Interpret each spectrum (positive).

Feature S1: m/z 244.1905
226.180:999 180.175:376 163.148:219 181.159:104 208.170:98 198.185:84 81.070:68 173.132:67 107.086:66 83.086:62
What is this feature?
[M+H]+, C13H25NO3, CCCCCCCCCCC(=O)NCC(=O)O, N-Undecanoylglycine [level 2] Chain, branch and double-bond positions are not determined. (Organic acids and derivatives / Carboxylic acids and derivatives). Retention 4.6 min.
Fragment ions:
  226.180: C13H24NO2+ (H2O lost)
  198.185: C12H24NO+ (CH2O2 lost)
  181.159: C12H21O+ (CH5NO2 lost)
  180.175: C12H22N+ (CH2O2 + H2O lost)
  173.132: C13H17+ (H9NO3 lost)
  163.148: C12H19+ (CH7NO3 lost)
  107.086: C8H11+
  83.086: C6H11+
  81.070: C6H9+

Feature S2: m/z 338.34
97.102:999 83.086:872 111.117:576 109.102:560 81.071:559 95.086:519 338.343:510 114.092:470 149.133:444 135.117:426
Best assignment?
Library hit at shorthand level: FA 22:1 amide | C22H43NO | [M+H]+. Compound class: fatty acid amide. Retention 9.0 min.
Fragment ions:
  338.343: C22H44NO+ (precursor)
  149.133: C11H17+
  135.117: C10H15+
  114.092: C6H12NO+
  111.117: C8H15+
  109.102: C8H13+
  97.102: C7H13+
  95.086: C7H11+
  83.086: C6H11+
  81.071: C6H9+

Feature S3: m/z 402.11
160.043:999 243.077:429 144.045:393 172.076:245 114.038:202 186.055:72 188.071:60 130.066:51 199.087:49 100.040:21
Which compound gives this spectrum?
[M+H]+, C19H19N3O5S, Cc1onc(-c2ccccc2)c1C(=O)NC1C(=O)N2C1SC(C)(C)C2C(=O)O, oxacillin [level 2]. Class: Organic acids and derivatives / Carboxylic acids and derivatives. Retention 4.8 min.
Fragment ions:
  243.077: C13H11N2O3+
  199.087: C12H11N2O+
  188.071: C11H10NO2+
  172.076: C11H10NO+
  160.043: C6H10NO2S+
  144.045: C9H6NO+
  130.066: C9H8N+
  114.038: C5H8NS+
  100.040: C4H6NO2+

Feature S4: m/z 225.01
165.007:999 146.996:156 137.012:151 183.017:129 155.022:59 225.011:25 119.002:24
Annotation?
Neutral formula C7H10N2O2S ([M+K]+); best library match Mafenide, SMILES NCc1ccc(S(N)(=O)=O)cc1. Belongs to Benzenoids / Benzene and substituted derivatives. Retention 0.8 min.
Fragment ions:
  225.011: C7H10KN2O2S+ (precursor)
  165.007: C5H6KN2O2+ (C2H4S lost)
  155.022: C4H8KN2O2+ (C3H2S lost)
  146.996: C5H4KN2O+ (C2H6OS lost)
  137.012: C4H6KN2O+ (C3H4OS lost)
  119.002: C4H4KN2+

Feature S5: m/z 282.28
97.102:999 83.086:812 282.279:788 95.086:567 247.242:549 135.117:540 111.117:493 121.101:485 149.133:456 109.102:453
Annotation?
Lipid FA 18:1 amide (C18H35NO, [M+H]+), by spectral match. Belongs to fatty acid amide. Retention 7.9 min.
Fragment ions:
  282.279: C18H36NO+ (precursor)
  247.242: C18H31+ (H2O + NH3 lost)
  149.133: C11H17+
  135.117: C10H15+
  121.101: C9H13+
  111.117: C8H15+
  109.102: C8H13+
  97.102: C7H13+
  95.086: C7H11+
  83.086: C6H11+

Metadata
Instrument: Q Exactive
Material: mixture of 137 standard compounds
Method: Q Exactive
Run type: standard
Dose: 100 nM
Study: 137 Standarts QE No Background
Tags: Calibration Curve, 137 Standards
